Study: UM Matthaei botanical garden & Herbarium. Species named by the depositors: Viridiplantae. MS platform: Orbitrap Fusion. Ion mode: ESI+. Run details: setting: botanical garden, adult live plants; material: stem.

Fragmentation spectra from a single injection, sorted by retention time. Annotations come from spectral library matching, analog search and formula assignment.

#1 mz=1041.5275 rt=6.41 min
strong (above 15% of base peak)	83.050 [C5H7O+] 85.029 [C4H5O2+] 111.045 [C6H7O2+] 171.065 [C8H11O4+] 231.086 [C10H15O6+] 437.341 [C30H45O2+]
weak (below 15%)	82.911 114.036 127.039 [C6H7O3+] 129.055 [C6H9O3+] 141.018 [C6H5O4+] 157.191 160.924 207.916 419.330 [C30H43O+] 651.338 [C34H51O12+] 710.895 746.231
ID: Ion formula C52H81O21+; adduct and structure open. (p = 0.97)

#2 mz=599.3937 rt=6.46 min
strong (above 15% of base peak)	95.086 [C7H11+] 109.101 [C8H13+] 121.101 [C9H13+] 133.101 [C10H13+] 135.117 [C10H15+] 141.018 [C6H5O4+] 147.116 [C11H15+] 149.133 [C11H17+] 161.132 [C12H17+] 163.148 [C12H19+] 175.148 [C13H19+] 177.164 [C13H21+] 189.164 [C14H21+] 191.179 [C14H23+] 201.164 [C15H21+] 203.179 [C15H23+] 215.179 [C16H23+] 217.195 [C16H25+] 229.195 [C17H25+] 405.350 [C30H45+ (loss of C6H10O7)] 423.361 [C30H47O+ (loss of C6H8O6)] 599.394 [C36H55O7+ (precursor)]
ID: Ion formula C36H55O7+; adduct and structure open. (p = 1.00)

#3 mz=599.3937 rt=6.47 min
strong (above 15% of base peak)	95.086 [C7H11+] 107.086 [C8H11+] 109.101 [C8H13+] 121.101 [C9H13+] 135.117 [C10H15+] 147.117 [C11H15+] 149.132 [C11H17+] 161.132 [C12H17+] 163.148 [C12H19+] 175.148 [C13H19+] 177.164 [C13H21+] 187.148 [C14H19+] 189.164 [C14H21+] 191.179 [C14H23+] 201.164 [C15H21+] 203.179 [C15H23+] 215.180 [C16H23+] 217.195 [C16H25+] 229.195 [C17H25+] 405.351 [C30H45+ (loss of C6H10O7)] 423.362 [C30H47O+ (loss of C6H8O6)] 599.395 [C36H55O7+ (precursor)]
ID: Ion formula C36H55O7+; adduct and structure open. (p = 1.00)

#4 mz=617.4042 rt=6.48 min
strong (above 15% of base peak)	95.086 [C7H11+] 107.086 [C8H11+] 109.102 [C8H13+] 119.086 [C9H11+] 141.018 [C6H5O4+] 149.133 [C11H17+] 161.133 [C12H17+] 163.147 [C12H19+] 175.148 [C13H19+] 177.164 [C13H21+] 187.148 [C14H19+] 189.164 [C14H21+] 191.180 [C14H23+] 201.164 [C15H21+] 203.180 [C15H23+] 215.179 [C16H23+] 217.195 [C16H25+] 219.174 [C15H23O+] 229.195 [C17H25+] 405.352 [C30H45+] 421.344 423.362 [C30H47O+ (loss of C6H10O7)]
ID: Ion formula C36H57O8+; adduct and structure open. (p = 1.00).
Possible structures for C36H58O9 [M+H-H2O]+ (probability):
  soyasapogenol B 3-O-beta-glucuronide, CC1(C)CC(O)C2(C)CCC3(C)C(=CCC4C5(C)CCC(OC6OC(C(=O)O)C(O)C(O)C6O)C(C)(CO)C5CCC43C)C2C1, p=0.22
  something else, p=0.78

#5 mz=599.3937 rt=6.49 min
strong (above 15% of base peak)	95.086 [C7H11+] 109.101 [C8H13+] 121.101 [C9H13+] 135.117 [C10H15+] 141.018 [C6H5O4+] 147.117 [C11H15+] 149.133 [C11H17+] 161.132 [C12H17+] 163.148 [C12H19+] 175.148 [C13H19+] 177.164 [C13H21+] 187.148 [C14H19+] 189.164 [C14H21+] 191.179 [C14H23+] 201.164 [C15H21+] 203.179 [C15H23+] 215.179 [C16H23+] 217.195 [C16H25+] 229.195 [C17H25+] 405.351 [C30H45+ (loss of C6H10O7)] 423.362 [C30H47O+ (loss of C6H8O6)] 599.394 [C36H55O7+ (precursor)]
ID: Ion formula C36H55O7+; adduct and structure open. (p = 1.00)

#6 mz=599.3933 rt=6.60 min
strong (above 15% of base peak)	95.086 [C7H11+] 107.086 [C8H11+] 109.101 [C8H13+] 121.102 [C9H13+] 135.117 [C10H15+] 149.132 [C11H17+] 161.132 [C12H17+] 163.148 [C12H19+] 175.148 [C13H19+] 177.164 [C13H21+] 189.164 [C14H21+] 191.179 [C14H23+] 201.164 [C15H21+] 203.179 [C15H23+] 215.179 [C16H23+] 217.195 [C16H25+] 229.195 [C17H25+] 247.205 [C17H27O+] 405.352 [C30H45+ (loss of C6H10O7)] 423.362 [C30H47O+ (loss of C6H8O6)] 581.385 [C36H53O6+ (loss of H2O)] 599.395 [C36H55O7+ (precursor)]
ID: Ion formula C36H55O7+; adduct and structure open. (p = 1.00)

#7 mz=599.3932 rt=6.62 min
strong (above 15% of base peak)	95.086 [C7H11+] 109.101 [C8H13+] 121.101 [C9H13+] 133.101 [C10H13+] 135.117 [C10H15+] 147.117 [C11H15+] 149.133 [C11H17+] 161.132 [C12H17+] 163.148 [C12H19+] 175.148 [C13H19+] 177.164 [C13H21+] 189.164 [C14H21+] 201.163 [C15H21+] 203.179 [C15H23+] 215.179 [C16H23+] 217.195 [C16H25+] 229.195 [C17H25+] 247.205 [C17H27O+] 405.352 [C30H45+ (loss of C6H10O7)] 423.362 [C30H47O+ (loss of C6H8O6)] 581.384 [C36H53O6+ (loss of H2O)] 599.395 [C36H55O7+ (precursor)]
ID: Ion formula C36H55O7+; adduct and structure open. (p = 1.00)

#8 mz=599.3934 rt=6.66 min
strong (above 15% of base peak)	95.086 [C7H11+] 107.086 [C8H11+] 109.101 [C8H13+] 121.101 [C9H13+] 133.101 [C10H13+] 135.117 [C10H15+] 149.132 [C11H17+] 161.133 [C12H17+] 163.148 [C12H19+] 175.148 [C13H19+] 177.164 [C13H21+] 189.164 [C14H21+] 191.179 [C14H23+] 201.163 [C15H21+] 203.179 [C15H23+] 215.179 [C16H23+] 217.195 [C16H25+] 229.195 [C17H25+] 405.350 [C30H45+ (loss of C6H10O7)] 423.361 [C30H47O+ (loss of C6H8O6)] 581.382 [C36H53O6+ (loss of H2O)] 599.395 [C36H55O7+ (precursor)]
ID: Ion formula C36H55O7+; adduct and structure open. (p = 1.00)

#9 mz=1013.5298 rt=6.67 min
strong (above 15% of base peak)	85.029 [C4H5O2+] 129.055 [C6H9O3+] 141.018 [C6H5O4+] 203.179 [C15H23+] 217.196 [C16H25+] 405.349 423.362 [C30H47O+] 493.366 [C33H49O3+]
weak (below 15%)	89.024 [C3H5O3+] 109.101 [C8H13+] 111.044 [C6H7O2+] 133.101 [C10H13+] 147.065 [C6H11O4+] 159.029 [C6H7O5+] 163.061 [C6H11O5+] 163.148 [C12H19+] 177.164 [C13H21+] 189.163 [C14H21+] 201.163 215.178 511.378 [C33H51O4+] 581.385 [C36H53O6+]
ID: Ion formula C51H81O20+; adduct and structure open. (p = 0.93).
Possible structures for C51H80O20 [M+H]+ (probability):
  CC1OC(OC2C(OC3C(OC4CCC5(C)C(CCC6(C)C5CC=C5C7CC(C)(C)CC(OC=CC(=O)O)C7(C)CCC56C)C4(C)CO)OC(C(=O)O)C(O)C3O)OC(CO)C(O)C2O)C(O)C(O)C1O, p=0.20
  something else, p=0.80

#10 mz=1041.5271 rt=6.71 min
strong (above 15% of base peak)	83.050 [C5H7O+] 111.044 [C6H7O2+] 141.018 [C6H5O4+] 171.065 [C8H11O4+] 231.087 [C10H15O6+] 437.342 [C30H45O2+]
weak (below 15%)	82.909 82.914 129.055 [C6H9O3+] 159.029 [C6H7O5+] 169.080 419.332 [C30H43O+] 637.394 [C35H57O10+] 746.183
ID: Ion formula C52H81O21+; adduct and structure open. (p = 0.97)

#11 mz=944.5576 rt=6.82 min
strong (above 15% of base peak)	71.050 [C4H7O+] 85.029 [C4H5O2+] 111.044 [C6H7O2+] 129.055 [C6H9O3+] 141.018 [C6H5O4+] 147.065 [C6H11O4+] 163.060 [C6H11O5+] 177.164 [C13H21+] 203.180 [C15H23+] 205.195 [C15H25+] 217.195 [C16H25+] 407.367 [C30H47+] 425.378 [C30H49O+]
weak (below 15%)	95.086 145.050 [C6H9O4+] 149.132 159.029 [C6H7O5+] 189.164 191.180 [C14H23+] 233.190 [C16H25O+] 305.087 [C12H17O9+] 747.556
ID: Level 3: C48H78O17 | [M+NH4]+ | CC1OC(OC2C(OC3C(OC4CCC5(C)C(CCC6(C)C5CC=C5C7CC(C)(C)CC(O)C7(C)CCC56C)C4(C)C)OC(C(=O)O)C(O)C3O)OC(CO)C(O)C2O)C(O)C(O)C1O or isomer

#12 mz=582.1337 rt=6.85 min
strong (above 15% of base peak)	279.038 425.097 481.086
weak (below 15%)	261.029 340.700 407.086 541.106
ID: No confident match or formula.

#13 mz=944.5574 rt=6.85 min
strong (above 15% of base peak)	71.050 [C4H7O+] 85.029 [C4H5O2+] 111.044 [C6H7O2+] 129.055 [C6H9O3+] 141.018 [C6H5O4+] 147.065 [C6H11O4+] 159.028 [C6H7O5+] 163.060 [C6H11O5+] 177.164 [C13H21+] 191.179 [C14H23+] 203.179 [C15H23+] 205.195 [C15H25+] 217.195 [C16H25+] 305.086 [C12H17O9+] 407.366 [C30H47+] 425.378 [C30H49O+]
weak (below 15%)	83.050 109.102 [C8H13+] 127.039 [C6H7O3+] 145.049 [C6H9O4+] 229.195 [C17H25+] 309.119 [C12H21O9+]
ID: [M+NH4]+ of C48H78O17; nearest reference CC1OC(OC2C(OC3C(OC4CCC5(C)C(CCC6(C)C5CC=C5C7CC(C)(C)CC(O)C7(C)CCC56C)C4(C)C)OC(C(=O)O)C(O)C3O)OC(CO)C(O)C2O)C(O)C(O)C1O, or a close isomer. (Lipids and lipid-like molecules > Prenol lipids)

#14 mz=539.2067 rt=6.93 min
strong (above 15% of base peak)	69.071 123.044 [C7H7O2+] 157.101 175.112 [C12H15O+] 231.065 [C13H11O4+] 255.066 [C15H11O4+] 267.065 [C16H11O4+] 283.133 [C18H19O3+] 365.102 [C21H17O6+ (loss of C12H14O)] 373.107 377.101 [C22H17O6+ (loss of C11H14O)] 539.207 [C33H31O7+ (precursor)]
weak (below 15%)	107.050 [C7H7O+] 215.069 [C13H11O3+] 227.070 [C14H11O3+] 243.066 [C14H11O4+] 341.078 359.094 361.107 [C22H17O5+ (loss of C11H14O2)] 363.088 429.170 [C27H25O5+ (loss of C6H6O2)] 483.142
ID: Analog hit: a known compound | Oc1ccc(C2Oc3cc(O)ccc3C3C(c4cc(O)cc(O)c4)c4c(O)cc(O)cc4C23)cc1 | [M+H]+ | delta +68.0626 | +C5H8. Likely C33H30O7, observed as [M+H]+. The formula is firmer than the structure.

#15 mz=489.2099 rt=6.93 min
strong (above 15% of base peak)	287.162 [C16H24NaO3+] 339.193 [C20H28NaO3+ (loss of C4H6O6)] 357.203 [C20H30NaO4+ (loss of C4H4O5)] 419.167 [C20H28NaO8+ (loss of C4H6O)] 471.198 [C24H32NaO8+ (loss of H2O)] 489.209 [C24H34NaO9+ (precursor)]
weak (below 15%)	78.951 82.915 121.101 [C9H13+] 135.873 155.010 173.006 [C4H6NaO6+] 261.219 [C16H30NaO+] 269.150 [C16H22NaO2+] 321.181 329.173 [C18H26NaO4+ (loss of C6H8O5)] 335.258 335.653 361.973 366.317 399.212 403.135 [C19H24NaO8+ (loss of C5H10O)]
ID: C24H34NaO9+; most likely C24H34O9 as [M+Na]+. No structure assigned. (p = 0.97)

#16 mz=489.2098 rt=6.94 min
strong (above 15% of base peak)	287.161 [C16H24NaO3+] 357.203 [C20H30NaO4+ (loss of C4H4O5)] 419.167 [C20H28NaO8+ (loss of C4H6O)] 471.197 [C24H32NaO8+ (loss of H2O)] 489.210 [C24H34NaO9+ (precursor)]
weak (below 15%)	116.999 135.116 [C10H15+] 155.010 173.006 [C4H6NaO6+] 175.074 [C9H12NaO2+] 261.221 [C18H29O+] 269.151 [C16H22NaO2+] 329.171 [C18H26NaO4+ (loss of C6H8O5)] 335.258 339.195 399.218 403.137 [C19H24NaO8+ (loss of C5H10O)]
ID: C24H34NaO9+; most likely C24H34O9 as [M+Na]+. No structure assigned. (p = 0.98)

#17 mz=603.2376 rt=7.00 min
strong (above 15% of base peak)	69.034 [C4H5O+] 123.044 [C7H7O2+] 147.044 [C9H7O2+] 263.106 [C18H15O2+] 273.091 [C19H13O2+] 279.102 [C18H15O3+] 291.103 [C19H15O3+] 293.117 [C19H17O3+] 305.117 [C20H17O3+] 307.133 [C20H19O3+] 309.112 [C19H17O4+] 557.233 [C37H33O5+ (loss of CH2O2)] 585.227 [C38H33O6+ (loss of H2O)]
weak (below 15%)	135.044 [C8H7O2+] 149.060 [C9H9O2+] 241.086 [C15H13O3+] 245.095 [C18H13O+] 267.102 [C17H15O3+] 281.118 [C18H17O3+] 317.117 [C21H17O3+] 335.671 489.170 [C32H25O5+ (loss of C6H10O2)]
ID: Ion formula C38H35O7+; adduct and structure open. (p = 0.92)

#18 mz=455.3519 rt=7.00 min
strong (above 15% of base peak)	147.117 [C11H15+] 175.148 [C13H19+] 177.163 [C13H21+] 201.163 [C15H21+] 203.180 [C15H23+] 215.179 [C16H23+] 221.154 [C14H21O2+] 419.331 [C30H43O+ (loss of 2 H2O)] 437.342 [C30H45O2+ (loss of H2O)] 455.351 [C30H47O3+ (precursor)]
weak (below 15%)	95.086 [C7H11+] 109.101 [C8H13+] 119.086 [C9H11+] 121.101 [C9H13+] 135.117 [C10H15+] 149.132 [C11H17+] 161.132 [C12H17+] 163.148 [C12H19+] 187.148 [C14H19+] 189.163 [C14H21+] 199.148 [C15H19+] 217.158 [C15H21O+]
ID: Ion formula C30H47O3+; adduct and structure open. (p = 1.00)

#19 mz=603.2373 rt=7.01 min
strong (above 15% of base peak)	69.034 [C4H5O+] 123.044 [C7H7O2+] 135.044 [C8H7O2+] 147.044 [C9H7O2+] 263.106 [C18H15O2+] 279.102 [C18H15O3+] 291.101 [C19H15O3+] 293.117 [C19H17O3+] 307.133 [C20H19O3+] 309.112 [C19H17O4+] 557.232 [C37H33O5+ (loss of CH2O2)] 585.227 [C38H33O6+ (loss of H2O)]
weak (below 15%)	95.050 [C6H7O+] 161.060 [C10H9O2+] 241.086 [C15H13O3+] 265.122 [C18H17O2+] 273.091 [C19H13O2+] 281.117 [C18H17O3+] 305.117 [C20H17O3+] 317.117 [C21H17O3+] 489.169 [C32H25O5+ (loss of C6H10O2)] 567.215 [C38H31O5+ (loss of 2 H2O)]
ID: Ion formula C38H35O7+; adduct and structure open. (p = 0.92)

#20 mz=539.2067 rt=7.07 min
strong (above 15% of base peak)	107.049 [C7H7O+] 123.044 [C7H7O2+] 215.070 [C13H11O3+] 231.065 [C13H11O4+] 243.065 [C14H11O4+] 255.065 [C15H11O4+] 267.065 [C16H11O4+] 323.128 [C20H19O4+] 361.107 [C22H17O5+ (loss of C11H14O2)] 373.106 [C23H17O5+ (loss of C10H14O2)] 377.102 [C22H17O6+ (loss of C11H14O)] 389.102 [C23H17O6+ (loss of C10H14O)] 429.169 [C27H25O5+ (loss of C6H6O2)] 433.165 [C26H25O6+ (loss of C7H6O)] 445.164 [C27H25O6+ (loss of C6H6O)] 483.144 [C29H23O7+ (loss of C4H8)] 539.206 [C33H31O7+ (precursor)]
weak (below 15%)	121.065 [C8H9O+] 137.023 [C7H5O3+] 295.133 [C19H19O3+] 416.162 465.133 [C29H21O6+ (loss of C4H10O)]
ID: C33H31O7+; most likely C33H30O7 as [M+H]+. No structure assigned. (p = 0.96)

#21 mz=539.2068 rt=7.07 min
strong (above 15% of base peak)	107.049 [C7H7O+] 123.044 [C7H7O2+] 215.070 [C13H11O3+] 231.065 [C13H11O4+] 243.066 [C14H11O4+] 255.065 [C15H11O4+] 267.065 [C16H11O4+] 323.128 [C20H19O4+] 361.108 [C22H17O5+ (loss of C11H14O2)] 373.107 [C23H17O5+ (loss of C10H14O2)] 377.102 [C22H17O6+ (loss of C11H14O)] 389.102 [C23H17O6+ (loss of C10H14O)] 429.169 [C27H25O5+ (loss of C6H6O2)] 433.164 [C26H25O6+ (loss of C7H6O)] 445.165 [C27H25O6+ (loss of C6H6O)] 465.132 [C29H21O6+ (loss of C4H10O)] 483.143 [C29H23O7+ (loss of C4H8)] 539.206 [C33H31O7+ (precursor)]
weak (below 15%)	121.065 [C8H9O+] 137.023 [C7H5O3+] 295.132 [C19H19O3+] 371.092 [C23H15O5+ (loss of C10H16O2)]
ID: C33H31O7+; most likely C33H30O7 as [M+H]+. No structure assigned. (p = 0.96)

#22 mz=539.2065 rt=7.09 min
strong (above 15% of base peak)	107.049 [C7H7O+] 123.044 [C7H7O2+] 175.111 [C12H15O+] 215.070 [C13H11O3+] 231.065 [C13H11O4+] 243.065 [C14H11O4+] 267.064 [C16H11O4+] 323.128 [C20H19O4+] 361.106 [C22H17O5+ (loss of C11H14O2)] 373.106 [C23H17O5+ (loss of C10H14O2)] 377.102 [C22H17O6+ (loss of C11H14O)] 389.103 [C23H17O6+ (loss of C10H14O)] 429.170 [C27H25O5+ (loss of C6H6O2)] 433.165 [C26H25O6+ (loss of C7H6O)] 445.164 [C27H25O6+ (loss of C6H6O)] 465.134 [C29H21O6+ (loss of C4H10O)] 483.143 [C29H23O7+ (loss of C4H8)] 539.208 [C33H31O7+ (precursor)]
weak (below 15%)	137.024 [C7H5O3+] 255.065 [C15H11O4+] 283.133 [C18H19O3+] 416.164 [C26H24O5+•]
ID: C33H31O7+; most likely C33H30O7 as [M+H]+. No structure assigned. (p = 0.95)

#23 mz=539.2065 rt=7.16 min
strong (above 15% of base peak)	107.049 [C7H7O+] 123.044 [C7H7O2+] 137.023 [C7H5O3+] 215.070 [C13H11O3+] 231.065 [C13H11O4+] 243.065 [C14H11O4+] 255.065 [C15H11O4+] 267.066 [C16H11O4+] 323.128 [C20H19O4+] 373.107 [C23H17O5+ (loss of C10H14O2)] 377.102 [C22H17O6+ (loss of C11H14O)] 389.102 [C23H17O6+ (loss of C10H14O)] 433.165 [C26H25O6+ (loss of C7H6O)] 465.133 [C29H21O6+ (loss of C4H10O)] 483.143 [C29H23O7+ (loss of C4H8)] 539.207 [C33H31O7+ (precursor)]
weak (below 15%)	191.108 [C12H15O2+] 295.132 [C19H19O3+] 335.652 335.693 361.108 [C22H17O5+ (loss of C11H14O2)] 416.160 [C26H24O5+•]
ID: C33H31O7+; most likely C33H30O7 as [M+H]+. No structure assigned. (p = 0.95)

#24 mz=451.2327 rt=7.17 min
strong (above 15% of base peak)	81.071 [C6H9+] 93.070 [C7H9+] 95.050 [C6H7O+] 95.086 [C7H11+] 97.065 [C6H9O+] 105.070 [C8H9+] 107.086 [C8H11+] 109.065 [C7H9O+] 119.086 [C9H11+] 121.065 [C8H9O+] 121.101 [C9H13+] 137.096 [C9H13O+] 147.117 [C11H15+] 161.132 [C12H17+] 177.164 [C13H21+] 187.148 [C14H19+] 189.127 [C13H17O+] 215.143 [C15H19O+] 233.153 [C15H21O2+] 255.211 [C19H27+ (loss of C5H8O8)] 301.216 [C20H29O2+ (loss of C4H6O6)] 451.232 [C24H35O8+ (precursor)]
ID: Ion formula C24H35O8+; adduct and structure open. Class: Prenol lipids. (p = 0.99)

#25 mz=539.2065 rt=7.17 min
strong (above 15% of base peak)	107.049 [C7H7O+] 123.044 [C7H7O2+] 215.070 [C13H11O3+] 231.065 [C13H11O4+] 243.065 [C14H11O4+] 255.065 [C15H11O4+] 267.065 [C16H11O4+] 295.134 [C19H19O3+] 361.107 [C22H17O5+ (loss of C11H14O2)] 373.107 [C23H17O5+ (loss of C10H14O2)] 377.102 [C22H17O6+ (loss of C11H14O)] 389.101 [C23H17O6+ (loss of C10H14O)] 429.169 [C27H25O5+ (loss of C6H6O2)] 433.165 [C26H25O6+ (loss of C7H6O)] 465.133 [C29H21O6+ (loss of C4H10O)] 483.144 [C29H23O7+ (loss of C4H8)] 539.206 [C33H31O7+ (precursor)]
weak (below 15%)	137.023 [C7H5O3+] 323.128 [C20H19O4+] 371.091 [C23H15O5+ (loss of C10H16O2)] 416.162 [C26H24O5+•] 445.163 [C27H25O6+ (loss of C6H6O)]
ID: C33H31O7+; most likely C33H30O7 as [M+H]+. No structure assigned. (p = 0.96)
